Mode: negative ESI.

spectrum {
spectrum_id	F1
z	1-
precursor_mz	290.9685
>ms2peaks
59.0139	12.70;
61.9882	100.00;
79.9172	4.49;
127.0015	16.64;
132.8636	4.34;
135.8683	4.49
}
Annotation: No annotation. Eluted at 24.1 min. CE 30.

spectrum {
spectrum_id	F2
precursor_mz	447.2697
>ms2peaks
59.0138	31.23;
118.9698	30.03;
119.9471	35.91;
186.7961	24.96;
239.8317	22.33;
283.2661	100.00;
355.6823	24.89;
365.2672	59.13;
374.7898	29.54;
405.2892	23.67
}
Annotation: Unknown. Eluted at 24.2 min. CE 30.

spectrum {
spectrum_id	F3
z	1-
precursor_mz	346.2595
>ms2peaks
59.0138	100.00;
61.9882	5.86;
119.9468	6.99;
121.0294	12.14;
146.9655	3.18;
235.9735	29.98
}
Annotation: Ion formula C18H36NO5-; adduct and structure open. (p = 0.98). Eluted at 24.2 min. CE 30.
Ranked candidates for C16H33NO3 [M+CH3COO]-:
Lauryl diethanolamide, CCCCCCCCCCCC(=O)N(CCO)CCO, p=0.28
N-[2-(2-hydroxyethoxy)ethyl]dodecanamide, CCCCCCCCCCCC(=O)NCCOCCO, p=0.04
none of these, p=0.68
Fragment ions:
121.0294 C7H5O2-
59.0138 C2H3O2-

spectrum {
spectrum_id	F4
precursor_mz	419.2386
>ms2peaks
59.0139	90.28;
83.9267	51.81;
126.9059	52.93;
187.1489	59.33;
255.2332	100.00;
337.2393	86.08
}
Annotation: No annotation. Eluted at 24.2 min. CE 30.

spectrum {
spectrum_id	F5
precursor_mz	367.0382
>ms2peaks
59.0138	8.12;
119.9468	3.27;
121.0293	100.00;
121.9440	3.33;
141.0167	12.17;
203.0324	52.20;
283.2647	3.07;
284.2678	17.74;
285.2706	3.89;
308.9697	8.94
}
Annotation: No confident match or formula. Eluted at 24.2 min. CE 30.

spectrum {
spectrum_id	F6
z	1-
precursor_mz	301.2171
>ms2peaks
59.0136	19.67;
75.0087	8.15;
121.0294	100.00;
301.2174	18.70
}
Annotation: Ion C20H29O2-, likely [M-H]- of C20H30O2; structure open. (p = 0.97). Eluted at 24.2 min. CE 30.
Fragment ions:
301.2174 precursor
121.0294 C7H5O2- (loss of C13H24)
59.0136 C2H3O2-

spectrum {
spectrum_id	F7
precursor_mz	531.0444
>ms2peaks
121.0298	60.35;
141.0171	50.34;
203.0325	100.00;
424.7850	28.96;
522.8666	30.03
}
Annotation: Unknown. Eluted at 24.2 min. CE 30.

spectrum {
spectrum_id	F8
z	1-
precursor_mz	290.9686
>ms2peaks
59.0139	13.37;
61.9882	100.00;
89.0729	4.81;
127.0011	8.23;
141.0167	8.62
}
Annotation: No annotation. Eluted at 24.2 min. CE 30.

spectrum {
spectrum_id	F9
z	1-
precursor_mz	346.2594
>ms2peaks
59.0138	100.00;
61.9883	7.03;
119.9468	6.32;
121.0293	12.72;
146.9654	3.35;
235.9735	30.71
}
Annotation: Ion formula C18H36NO5-; adduct and structure open. (p = 0.98). Eluted at 24.2 min. CE 30.
Ranked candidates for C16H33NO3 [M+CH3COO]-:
Lauryl diethanolamide, CCCCCCCCCCCC(=O)N(CCO)CCO, p=0.28
N-[2-(2-hydroxyethoxy)ethyl]dodecanamide, CCCCCCCCCCCC(=O)NCCOCCO, p=0.04
none of these, p=0.68
Fragment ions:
121.0293 C7H5O2-
59.0138 C2H3O2-

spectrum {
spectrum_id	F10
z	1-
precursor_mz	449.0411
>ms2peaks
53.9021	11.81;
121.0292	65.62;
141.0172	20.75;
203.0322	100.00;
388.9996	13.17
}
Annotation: No annotation. Eluted at 24.3 min. CE 30.

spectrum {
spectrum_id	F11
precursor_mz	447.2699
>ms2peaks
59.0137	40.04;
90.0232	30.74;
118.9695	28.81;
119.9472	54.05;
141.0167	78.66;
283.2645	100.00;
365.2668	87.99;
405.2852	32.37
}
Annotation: No annotation. Eluted at 24.3 min. CE 30.

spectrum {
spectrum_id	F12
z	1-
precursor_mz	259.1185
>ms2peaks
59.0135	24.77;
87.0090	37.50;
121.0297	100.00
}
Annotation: Ion formula C12H19O6-; adduct and structure open. (p = 0.94). Eluted at 24.3 min. CE 30.
Fragment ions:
121.0297 C7H5O2- (loss of C5H14O4)
87.0090 C3H3O3- (loss of C9H16O3)
59.0135 C2H3O2-

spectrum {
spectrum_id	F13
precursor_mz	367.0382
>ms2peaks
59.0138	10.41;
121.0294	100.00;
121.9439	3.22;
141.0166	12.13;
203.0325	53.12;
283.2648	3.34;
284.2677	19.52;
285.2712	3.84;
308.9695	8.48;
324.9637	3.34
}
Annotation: Unknown. Eluted at 24.3 min. CE 30.

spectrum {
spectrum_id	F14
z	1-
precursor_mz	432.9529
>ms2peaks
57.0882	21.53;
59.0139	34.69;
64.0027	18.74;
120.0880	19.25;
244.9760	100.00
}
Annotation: No annotation. Eluted at 24.3 min. CE 30.

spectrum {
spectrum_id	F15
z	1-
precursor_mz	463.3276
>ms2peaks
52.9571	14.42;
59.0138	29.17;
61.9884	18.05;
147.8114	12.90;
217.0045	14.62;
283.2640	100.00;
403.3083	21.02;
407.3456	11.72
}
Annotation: Ion formula C24H47O8-; adduct and structure open. This ion alone may not settle the call. (p = 0.92). Eluted at 24.3 min. CE 30.
Fragment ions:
283.2640 C18H35O2- (loss of C6H12O6)
59.0138 C2H3O2-

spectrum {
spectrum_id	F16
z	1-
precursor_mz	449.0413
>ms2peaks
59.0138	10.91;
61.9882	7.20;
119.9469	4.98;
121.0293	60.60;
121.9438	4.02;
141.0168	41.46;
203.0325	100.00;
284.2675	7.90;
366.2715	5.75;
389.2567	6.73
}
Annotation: Unassigned. Eluted at 24.3 min. CE 30.

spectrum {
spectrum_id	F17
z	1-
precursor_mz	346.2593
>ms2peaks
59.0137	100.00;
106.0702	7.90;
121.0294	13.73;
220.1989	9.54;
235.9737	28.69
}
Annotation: Ion formula C18H36NO5-; adduct and structure open. (p = 0.98). Eluted at 24.3 min. CE 30.
Ranked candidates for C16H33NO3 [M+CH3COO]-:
Lauryl diethanolamide, CCCCCCCCCCCC(=O)N(CCO)CCO, p=0.28
N-[2-(2-hydroxyethoxy)ethyl]dodecanamide, CCCCCCCCCCCC(=O)NCCOCCO, p=0.04
none of these, p=0.68
Fragment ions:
121.0294 C7H5O2-
59.0137 C2H3O2-

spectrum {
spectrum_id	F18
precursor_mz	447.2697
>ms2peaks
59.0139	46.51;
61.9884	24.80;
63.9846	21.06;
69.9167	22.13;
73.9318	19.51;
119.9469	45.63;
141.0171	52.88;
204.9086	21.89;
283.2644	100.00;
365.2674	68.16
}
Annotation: Unknown. Eluted at 24.3 min. CE 30.

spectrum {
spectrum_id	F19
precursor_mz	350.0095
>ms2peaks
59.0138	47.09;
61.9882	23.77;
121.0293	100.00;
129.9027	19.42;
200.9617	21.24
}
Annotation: No confident match or formula. Eluted at 24.4 min. CE 30.

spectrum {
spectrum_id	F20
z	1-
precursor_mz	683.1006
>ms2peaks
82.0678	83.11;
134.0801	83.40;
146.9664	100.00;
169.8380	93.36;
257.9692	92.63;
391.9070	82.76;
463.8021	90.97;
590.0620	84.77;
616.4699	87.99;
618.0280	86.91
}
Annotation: No annotation. Eluted at 24.4 min. CE 30.

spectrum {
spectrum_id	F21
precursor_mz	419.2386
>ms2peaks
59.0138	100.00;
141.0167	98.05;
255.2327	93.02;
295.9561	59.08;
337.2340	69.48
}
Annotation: Unknown. Eluted at 24.4 min. CE 30.

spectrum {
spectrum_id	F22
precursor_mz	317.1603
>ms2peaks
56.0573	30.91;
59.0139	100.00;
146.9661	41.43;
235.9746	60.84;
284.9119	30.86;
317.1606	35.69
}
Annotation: Unassigned. Eluted at 24.4 min. CE 30.

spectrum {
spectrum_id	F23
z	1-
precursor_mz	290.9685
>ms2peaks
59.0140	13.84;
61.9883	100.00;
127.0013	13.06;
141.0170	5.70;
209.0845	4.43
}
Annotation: Unknown. Eluted at 24.4 min. CE 30.

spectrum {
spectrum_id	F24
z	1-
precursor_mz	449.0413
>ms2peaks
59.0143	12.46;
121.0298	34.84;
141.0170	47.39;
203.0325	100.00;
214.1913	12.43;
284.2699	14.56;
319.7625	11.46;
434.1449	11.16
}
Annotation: No confident match or formula. Eluted at 24.4 min. CE 30.

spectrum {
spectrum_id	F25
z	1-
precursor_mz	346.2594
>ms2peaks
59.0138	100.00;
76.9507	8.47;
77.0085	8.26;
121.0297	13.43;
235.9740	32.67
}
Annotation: Ion formula C18H36NO5-; adduct and structure open. (p = 0.98). Eluted at 24.4 min. CE 30.
Ranked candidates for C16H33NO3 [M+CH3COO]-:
Lauryl diethanolamide, CCCCCCCCCCCC(=O)N(CCO)CCO, p=0.28
N-[2-(2-hydroxyethoxy)ethyl]dodecanamide, CCCCCCCCCCCC(=O)NCCOCCO, p=0.04
none of these, p=0.68
Fragment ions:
121.0297 C7H5O2-
59.0138 C2H3O2-

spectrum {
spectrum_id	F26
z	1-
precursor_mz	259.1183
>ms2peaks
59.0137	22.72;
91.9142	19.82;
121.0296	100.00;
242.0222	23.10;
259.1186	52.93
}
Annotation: Ion formula C12H19O6-; adduct and structure open. (p = 0.92). Eluted at 24.5 min. CE 30.
Fragment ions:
259.1186 precursor
121.0296 C7H5O2- (loss of C5H14O4)
59.0137 C2H3O2-

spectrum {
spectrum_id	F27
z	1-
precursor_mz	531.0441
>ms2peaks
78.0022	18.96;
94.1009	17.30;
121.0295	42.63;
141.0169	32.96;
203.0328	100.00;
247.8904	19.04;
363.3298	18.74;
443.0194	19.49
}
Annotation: No confident match or formula. Eluted at 24.5 min. CE 30.

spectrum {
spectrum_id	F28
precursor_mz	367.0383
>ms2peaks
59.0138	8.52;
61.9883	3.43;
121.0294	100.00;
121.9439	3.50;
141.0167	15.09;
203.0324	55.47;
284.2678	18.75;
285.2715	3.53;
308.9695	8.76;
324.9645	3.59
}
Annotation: No annotation. Eluted at 24.5 min. CE 30.

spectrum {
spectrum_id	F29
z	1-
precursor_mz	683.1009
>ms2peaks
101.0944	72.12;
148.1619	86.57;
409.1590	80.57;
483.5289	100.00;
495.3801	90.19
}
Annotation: No confident match or formula. Eluted at 24.5 min. CE 30.

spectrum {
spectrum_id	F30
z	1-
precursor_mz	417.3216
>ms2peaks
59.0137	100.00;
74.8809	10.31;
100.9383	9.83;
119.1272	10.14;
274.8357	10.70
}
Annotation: Ion formula C23H45O6-; adduct and structure open. (p = 0.96). Eluted at 24.5 min. CE 30.
Fragment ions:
59.0137 C2H3O2-

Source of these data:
Organism or sample type: Caenorhabditis elegans
Mass spectrometer: Thermo Orbitrap ID-X Tribrid
Medium: NGM plates with OP50, 51 mM NaCl
Genotype: osm-8(dr170) mutant
Method: negative mode lipidomics, C18
Material: whole worms (day 1 adults)
Time: day 1 adult
This injection: sample source: C.Elegans tissue
Study: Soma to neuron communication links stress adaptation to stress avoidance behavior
